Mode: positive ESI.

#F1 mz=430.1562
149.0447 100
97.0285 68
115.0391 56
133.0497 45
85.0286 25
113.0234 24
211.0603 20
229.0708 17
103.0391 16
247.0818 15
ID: Peaks explained: 149.0447 C5H9O5+, 97.0285 C5H5O2+. C15H28NO13+; most likely C15H24O13 as [M+NH4]+. No structure assigned. (p = 1.00). It comes off at 0.7 min.

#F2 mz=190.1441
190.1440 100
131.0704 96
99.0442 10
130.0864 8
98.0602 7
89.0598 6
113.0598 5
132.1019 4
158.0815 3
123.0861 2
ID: Fragments: 131.0704 C6H11O3+, 130.0864 C6H12NO2+, 99.0442 C5H7O2+. Ion formula C9H20NO3+; adduct and structure open. (p = 1.00). It comes off at 0.7 min.

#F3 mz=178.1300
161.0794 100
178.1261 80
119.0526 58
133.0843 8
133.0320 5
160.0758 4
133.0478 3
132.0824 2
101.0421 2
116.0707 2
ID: Unknown. It comes off at 0.9 min.

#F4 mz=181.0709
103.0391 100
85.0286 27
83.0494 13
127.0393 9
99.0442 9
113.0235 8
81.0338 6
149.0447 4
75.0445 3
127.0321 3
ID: Peaks explained: 103.0391 C4H7O3+, 85.0286 C4H5O2+, 83.0494 C5H7O+. C6H13O6+; most likely C6H12O6 as [M+H]+. No structure assigned. (p = 0.94). It comes off at 0.8 min.

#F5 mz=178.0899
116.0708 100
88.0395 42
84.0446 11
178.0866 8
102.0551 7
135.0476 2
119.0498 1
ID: Fragments: 116.0708 C5H10NO2+, 102.0551 C4H8NO2+, 88.0395 C3H6NO2+, 84.0446 C4H6NO+. Ion formula C7H16NO2S+; adduct and structure open. (p = 0.99). It comes off at 0.6 min.
Structure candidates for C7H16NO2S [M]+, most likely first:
(3-amino-4-methoxy-4-oxobutyl)-dimethylsulfanium, COC(=O)C(N)CC[S+](C)C: 31%
not listed: 69%

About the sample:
Source given for the study: environmental samples
Acquired on: Q Exactive
Study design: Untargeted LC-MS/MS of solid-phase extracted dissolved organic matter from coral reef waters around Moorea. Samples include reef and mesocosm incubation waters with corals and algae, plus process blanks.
Setting: coral reef, Moorea
Material: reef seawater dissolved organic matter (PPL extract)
Extract: solid-phase extraction (PPL)
Data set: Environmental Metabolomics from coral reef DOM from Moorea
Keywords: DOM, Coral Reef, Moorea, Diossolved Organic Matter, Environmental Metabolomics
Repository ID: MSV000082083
